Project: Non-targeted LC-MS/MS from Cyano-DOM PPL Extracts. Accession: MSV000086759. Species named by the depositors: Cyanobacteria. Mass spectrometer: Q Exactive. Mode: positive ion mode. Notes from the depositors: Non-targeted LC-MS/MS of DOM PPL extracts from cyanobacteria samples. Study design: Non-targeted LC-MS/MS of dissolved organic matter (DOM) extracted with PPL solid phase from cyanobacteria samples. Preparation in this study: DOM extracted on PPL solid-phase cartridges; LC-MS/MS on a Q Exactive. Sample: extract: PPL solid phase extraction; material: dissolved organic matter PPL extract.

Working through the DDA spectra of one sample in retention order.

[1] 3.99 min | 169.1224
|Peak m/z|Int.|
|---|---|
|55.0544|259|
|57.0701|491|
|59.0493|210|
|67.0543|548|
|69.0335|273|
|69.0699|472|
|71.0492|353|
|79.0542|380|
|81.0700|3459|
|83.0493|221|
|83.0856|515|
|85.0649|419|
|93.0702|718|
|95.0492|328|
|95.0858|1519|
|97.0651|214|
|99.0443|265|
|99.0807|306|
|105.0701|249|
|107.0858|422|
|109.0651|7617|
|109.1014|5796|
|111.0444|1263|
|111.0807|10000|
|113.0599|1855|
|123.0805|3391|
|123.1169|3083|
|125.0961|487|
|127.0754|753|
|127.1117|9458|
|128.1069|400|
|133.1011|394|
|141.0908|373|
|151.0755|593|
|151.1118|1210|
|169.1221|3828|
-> Composition C10H17O2+; not identified further. Estimated probability 1.00.
Fragment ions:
m/z 57.0701 C4H9+
m/z 67.0543 C5H7+
m/z 69.0699 C5H9+
m/z 81.0700 C6H9+
m/z 83.0856 C6H11+
m/z 85.0649 C5H9O+
m/z 93.0702 C7H9+
m/z 95.0858 C7H11+
m/z 107.0858 C8H11+
m/z 109.0651 C7H9O+
m/z 109.1014 C8H13+
m/z 111.0444 C6H7O2+
m/z 111.0807 C7H11O+
m/z 113.0599 C6H9O2+
m/z 123.0805 C8H11O+
m/z 123.1169 C9H15+
m/z 125.0961 C8H13O+
m/z 127.0754 C7H11O2+
m/z 127.1117 C8H15O+
m/z 151.1118 C10H15O+
m/z 169.1221 C10H17O2+ precursor

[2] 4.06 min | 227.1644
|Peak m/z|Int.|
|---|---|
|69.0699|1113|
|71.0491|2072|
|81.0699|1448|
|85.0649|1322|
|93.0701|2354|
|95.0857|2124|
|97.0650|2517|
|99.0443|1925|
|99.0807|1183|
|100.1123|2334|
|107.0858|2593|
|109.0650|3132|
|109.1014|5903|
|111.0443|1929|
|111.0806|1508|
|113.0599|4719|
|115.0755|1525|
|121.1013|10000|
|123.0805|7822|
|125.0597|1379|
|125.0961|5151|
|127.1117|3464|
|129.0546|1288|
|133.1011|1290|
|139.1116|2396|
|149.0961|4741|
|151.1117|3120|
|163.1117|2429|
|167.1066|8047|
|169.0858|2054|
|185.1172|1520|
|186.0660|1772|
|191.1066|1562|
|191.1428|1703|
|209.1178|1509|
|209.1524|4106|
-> Likely formula C13H22O3 ([M+H]+, ion C13H23O3+). Estimated probability 0.93.
Fragment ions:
m/z 69.0699 C5H9+
m/z 71.0491 C4H7O+
m/z 81.0699 C6H9+
m/z 85.0649 C5H9O+
m/z 93.0701 C7H9+
m/z 95.0857 C7H11+
m/z 97.0650 C6H9O+
m/z 99.0443 C5H7O2+
m/z 99.0807 C6H11O+
m/z 107.0858 C8H11+
m/z 109.0650 C7H9O+
m/z 109.1014 C8H13+
m/z 111.0443 C6H7O2+
m/z 111.0806 C7H11O+
m/z 113.0599 C6H9O2+
m/z 115.0755 C6H11O2+
m/z 121.1013 C9H13+
m/z 123.0805 C8H11O+
m/z 125.0597 C7H9O2+
m/z 125.0961 C8H13O+
m/z 127.1117 C8H15O+
m/z 129.0546 C6H9O3+
m/z 133.1011 C10H13+
m/z 139.1116 C9H15O+
m/z 149.0961 C10H13O+
m/z 151.1117 C10H15O+
m/z 163.1117 C11H15O+
m/z 167.1066 C10H15O2+
m/z 169.0858 C9H13O3+
m/z 185.1172 C10H17O3+
m/z 191.1428 C13H19O+
m/z 209.1524 C13H21O2+

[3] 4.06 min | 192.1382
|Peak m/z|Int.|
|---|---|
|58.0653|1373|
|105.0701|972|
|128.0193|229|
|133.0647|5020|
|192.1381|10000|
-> Composition C12H18NO+; not identified further. Estimated probability 0.91.
Fragment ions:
m/z 58.0653 C3H8N+
m/z 105.0701 C8H9+
m/z 133.0647 C9H9O+
m/z 192.1381 C12H18NO+ precursor
Possible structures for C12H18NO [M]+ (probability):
(4-acetylphenyl)methyl-trimethylazanium, CC(=O)c1ccc(C[N+](C)(C)C)cc1 30%
none of these 70%

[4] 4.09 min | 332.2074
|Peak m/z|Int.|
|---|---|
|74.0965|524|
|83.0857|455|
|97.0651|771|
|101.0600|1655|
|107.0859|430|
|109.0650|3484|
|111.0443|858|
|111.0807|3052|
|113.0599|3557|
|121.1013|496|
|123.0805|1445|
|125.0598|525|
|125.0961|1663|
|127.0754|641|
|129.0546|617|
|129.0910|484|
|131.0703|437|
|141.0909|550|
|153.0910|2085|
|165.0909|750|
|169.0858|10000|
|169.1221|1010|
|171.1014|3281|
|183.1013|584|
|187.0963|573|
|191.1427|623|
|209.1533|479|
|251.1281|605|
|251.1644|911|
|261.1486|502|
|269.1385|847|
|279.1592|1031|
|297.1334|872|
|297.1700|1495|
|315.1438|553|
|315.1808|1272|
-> Composition C16H30NO6+; not identified further. Estimated probability 0.98.
Fragment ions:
m/z 83.0857 C6H11+
m/z 97.0651 C6H9O+
m/z 101.0600 C5H9O2+
m/z 107.0859 C8H11+
m/z 109.0650 C7H9O+
m/z 111.0443 C6H7O2+
m/z 111.0807 C7H11O+
m/z 113.0599 C6H9O2+
m/z 121.1013 C9H13+
m/z 123.0805 C8H11O+
m/z 125.0598 C7H9O2+
m/z 125.0961 C8H13O+
m/z 127.0754 C7H11O2+
m/z 129.0546 C6H9O3+
m/z 129.0910 C7H13O2+
m/z 131.0703 C6H11O3+
m/z 141.0909 C8H13O2+
m/z 153.0910 C9H13O2+
m/z 165.0909 C10H13O2+
m/z 169.0858 C9H13O3+
m/z 169.1221 C10H17O2+
m/z 171.1014 C9H15O3+
m/z 183.1013 C10H15O3+
m/z 187.0963 C9H15O4+
m/z 191.1427 C13H19O+
m/z 209.1533 C13H21O2+
m/z 251.1281 C14H19O4+
m/z 251.1644 C15H23O3+
m/z 261.1486 C16H21O3+
m/z 269.1385 C14H21O5+
m/z 279.1592 C16H23O4+
m/z 297.1700 C16H25O5+
m/z 315.1808 C16H27O6+

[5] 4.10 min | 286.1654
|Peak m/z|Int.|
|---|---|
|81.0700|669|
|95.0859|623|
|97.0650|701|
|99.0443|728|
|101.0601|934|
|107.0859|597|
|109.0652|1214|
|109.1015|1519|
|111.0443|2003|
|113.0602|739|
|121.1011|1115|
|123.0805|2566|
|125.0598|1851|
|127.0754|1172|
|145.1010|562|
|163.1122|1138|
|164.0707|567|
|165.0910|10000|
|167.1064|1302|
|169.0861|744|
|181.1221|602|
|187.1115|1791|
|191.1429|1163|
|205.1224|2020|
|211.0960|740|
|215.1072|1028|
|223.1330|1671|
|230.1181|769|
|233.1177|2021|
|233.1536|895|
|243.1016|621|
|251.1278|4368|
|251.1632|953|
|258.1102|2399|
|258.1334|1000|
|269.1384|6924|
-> Likely formula C14H20O5 ([M+NH4]+, ion C14H24NO5+). Estimated probability 0.97.
Fragment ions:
m/z 81.0700 C6H9+
m/z 95.0859 C7H11+
m/z 97.0650 C6H9O+
m/z 99.0443 C5H7O2+
m/z 101.0601 C5H9O2+
m/z 107.0859 C8H11+
m/z 109.0652 C7H9O+
m/z 109.1015 C8H13+
m/z 111.0443 C6H7O2+
m/z 113.0602 C6H9O2+
m/z 121.1011 C9H13+
m/z 123.0805 C8H11O+
m/z 125.0598 C7H9O2+
m/z 127.0754 C7H11O2+
m/z 145.1010 C11H13+
m/z 163.1122 C11H15O+
m/z 165.0910 C10H13O2+
m/z 167.1064 C10H15O2+
m/z 169.0861 C9H13O3+
m/z 181.1221 C11H17O2+
m/z 187.1115 C13H15O+
m/z 191.1429 C13H19O+
m/z 205.1224 C13H17O2+
m/z 211.0960 C11H15O4+
m/z 215.1072 C14H15O2+
m/z 223.1330 C13H19O3+
m/z 233.1177 C14H17O3+
m/z 251.1278 C14H19O4+
m/z 258.1334 C12H20NO5+
m/z 269.1384 C14H21O5+

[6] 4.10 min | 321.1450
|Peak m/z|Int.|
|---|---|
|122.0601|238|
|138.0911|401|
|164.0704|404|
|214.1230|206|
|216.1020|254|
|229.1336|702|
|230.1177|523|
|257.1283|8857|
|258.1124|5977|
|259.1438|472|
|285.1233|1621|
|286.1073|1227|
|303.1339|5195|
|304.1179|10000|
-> Composition C16H21N2O5+; not identified further. Estimated probability 1.00.
Fragment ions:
m/z 138.0911 C8H12NO+
m/z 164.0704 C9H10NO2+
m/z 229.1336 C14H17N2O+
m/z 230.1177 C14H16NO2+
m/z 257.1283 C15H17N2O2+
m/z 258.1124 C15H16NO3+
m/z 259.1438 C15H19N2O2+
m/z 285.1233 C16H17N2O3+
m/z 286.1073 C16H16NO4+
m/z 303.1339 C16H19N2O4+
m/z 304.1179 C16H18NO5+

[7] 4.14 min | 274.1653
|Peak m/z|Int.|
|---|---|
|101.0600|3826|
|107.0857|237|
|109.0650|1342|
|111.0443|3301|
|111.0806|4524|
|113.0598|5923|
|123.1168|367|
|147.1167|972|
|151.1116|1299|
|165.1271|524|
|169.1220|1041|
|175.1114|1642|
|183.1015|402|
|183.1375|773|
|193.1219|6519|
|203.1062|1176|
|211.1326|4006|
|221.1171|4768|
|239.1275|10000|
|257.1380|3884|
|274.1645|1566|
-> Composition C13H24NO5+; not identified further. Estimated probability 1.00.
Fragment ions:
m/z 101.0600 C5H9O2+
m/z 109.0650 C7H9O+
m/z 111.0443 C6H7O2+
m/z 111.0806 C7H11O+
m/z 113.0598 C6H9O2+
m/z 147.1167 C11H15+
m/z 151.1116 C10H15O+
m/z 165.1271 C11H17O+
m/z 169.1220 C10H17O2+
m/z 175.1114 C12H15O+
m/z 183.1015 C10H15O3+
m/z 183.1375 C11H19O2+
m/z 193.1219 C12H17O2+
m/z 203.1062 C13H15O2+
m/z 211.1326 C12H19O3+
m/z 221.1171 C13H17O3+
m/z 239.1275 C13H19O4+
m/z 257.1380 C13H21O5+
m/z 274.1645 C13H24NO5+ precursor

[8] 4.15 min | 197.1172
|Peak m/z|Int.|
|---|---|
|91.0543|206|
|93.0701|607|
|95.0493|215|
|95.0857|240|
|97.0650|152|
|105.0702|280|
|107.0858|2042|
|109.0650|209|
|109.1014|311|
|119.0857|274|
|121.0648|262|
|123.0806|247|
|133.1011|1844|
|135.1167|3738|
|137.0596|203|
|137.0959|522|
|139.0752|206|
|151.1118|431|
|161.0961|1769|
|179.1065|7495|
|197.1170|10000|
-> Loliolide, C11H16O3, [M+H]+, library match (level 2). SMILES CC1(C)CC(O)CC2(C)OC(=O)C=C12.
Fragment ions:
m/z 91.0543 C7H7+
m/z 93.0701 C7H9+
m/z 95.0493 C6H7O+
m/z 95.0857 C7H11+
m/z 105.0702 C8H9+
m/z 107.0858 C8H11+
m/z 109.0650 C7H9O+
m/z 109.1014 C8H13+
m/z 119.0857 C9H11+
m/z 121.0648 C8H9O+
m/z 123.0806 C8H11O+
m/z 133.1011 C10H13+
m/z 135.1167 C10H15+
m/z 137.0596 C8H9O2+
m/z 137.0959 C9H13O+
m/z 151.1118 C10H15O+
m/z 161.0961 C11H13O+
m/z 179.1065 C11H15O2+
m/z 197.1170 C11H17O3+ precursor

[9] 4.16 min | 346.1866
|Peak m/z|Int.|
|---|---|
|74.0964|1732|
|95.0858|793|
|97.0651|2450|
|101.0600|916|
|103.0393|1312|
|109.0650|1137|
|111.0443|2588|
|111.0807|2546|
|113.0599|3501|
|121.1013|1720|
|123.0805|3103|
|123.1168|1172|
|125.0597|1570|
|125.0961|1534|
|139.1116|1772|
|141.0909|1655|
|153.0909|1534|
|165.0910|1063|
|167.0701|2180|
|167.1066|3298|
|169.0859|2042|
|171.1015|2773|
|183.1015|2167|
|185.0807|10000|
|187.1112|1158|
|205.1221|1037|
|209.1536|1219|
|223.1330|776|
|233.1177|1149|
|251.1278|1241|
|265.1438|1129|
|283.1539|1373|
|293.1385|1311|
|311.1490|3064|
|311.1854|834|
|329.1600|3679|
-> Composition C16H28NO7+; not identified further. Estimated probability 1.00.
Fragment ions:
m/z 95.0858 C7H11+
m/z 97.0651 C6H9O+
m/z 101.0600 C5H9O2+
m/z 103.0393 C4H7O3+
m/z 109.0650 C7H9O+
m/z 111.0443 C6H7O2+
m/z 111.0807 C7H11O+
m/z 113.0599 C6H9O2+
m/z 121.1013 C9H13+
m/z 123.0805 C8H11O+
m/z 123.1168 C9H15+
m/z 125.0597 C7H9O2+
m/z 125.0961 C8H13O+
m/z 139.1116 C9H15O+
m/z 141.0909 C8H13O2+
m/z 153.0909 C9H13O2+
m/z 165.0910 C10H13O2+
m/z 167.0701 C9H11O3+
m/z 167.1066 C10H15O2+
m/z 169.0859 C9H13O3+
m/z 171.1015 C9H15O3+
m/z 183.1015 C10H15O3+
m/z 185.0807 C9H13O4+
m/z 187.1112 C13H15O+
m/z 205.1221 C13H17O2+
m/z 209.1536 C13H21O2+
m/z 223.1330 C13H19O3+
m/z 233.1177 C14H17O3+
m/z 251.1278 C14H19O4+
m/z 265.1438 C15H21O4+
m/z 283.1539 C15H23O5+
m/z 293.1385 C16H21O5+
m/z 311.1490 C16H23O6+
m/z 329.1600 C16H25O7+

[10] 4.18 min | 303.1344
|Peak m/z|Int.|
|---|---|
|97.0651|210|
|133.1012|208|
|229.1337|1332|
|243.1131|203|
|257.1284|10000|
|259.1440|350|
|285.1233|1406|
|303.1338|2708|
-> Composition C16H19N2O4+; not identified further. Estimated probability 1.00.
Fragment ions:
m/z 229.1337 C14H17N2O+
m/z 257.1284 C15H17N2O2+
m/z 285.1233 C16H17N2O3+
m/z 303.1338 C16H19N2O4+ precursor

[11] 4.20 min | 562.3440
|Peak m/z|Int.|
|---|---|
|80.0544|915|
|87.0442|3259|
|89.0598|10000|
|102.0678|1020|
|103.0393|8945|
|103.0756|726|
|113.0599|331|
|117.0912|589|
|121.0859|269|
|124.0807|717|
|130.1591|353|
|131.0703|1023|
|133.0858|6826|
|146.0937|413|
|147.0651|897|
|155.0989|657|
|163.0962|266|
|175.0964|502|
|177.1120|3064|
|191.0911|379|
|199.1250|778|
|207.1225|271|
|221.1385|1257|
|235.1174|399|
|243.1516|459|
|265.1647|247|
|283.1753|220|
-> Likely formula C24H48O13 ([M+NH4]+, ion C24H52NO13+). Likely class: Carboxylic acids and derivatives. Estimated probability 0.98.
Fragment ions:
m/z 87.0442 C4H7O2+
m/z 89.0598 C4H9O2+
m/z 103.0393 C4H7O3+
m/z 103.0756 C5H11O2+
m/z 117.0912 C6H13O2+
m/z 131.0703 C6H11O3+
m/z 133.0858 C6H13O3+
m/z 147.0651 C6H11O4+
m/z 175.0964 C8H15O4+
m/z 177.1120 C8H17O4+
m/z 221.1385 C10H21O5+
Possible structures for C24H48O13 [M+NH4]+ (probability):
CCOC(=O)COCCOCCOCCOCCOCCOCCOCCOCCOCCOCCO (in silico) 19%
COC(=O)CCOCCOCCOCCOCCOCCOCCOCCOCCOCCOCCO 3%
none of these 78%

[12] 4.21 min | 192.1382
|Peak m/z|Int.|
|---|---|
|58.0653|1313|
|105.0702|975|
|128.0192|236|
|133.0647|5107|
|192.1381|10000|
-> Composition C12H18NO+; not identified further. Estimated probability 0.91.
Fragment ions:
m/z 58.0653 C3H8N+
m/z 105.0702 C8H9+
m/z 133.0647 C9H9O+
m/z 192.1381 C12H18NO+ precursor
Possible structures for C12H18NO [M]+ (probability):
(4-acetylphenyl)methyl-trimethylazanium, CC(=O)c1ccc(C[N+](C)(C)C)cc1 30%
none of these 70%
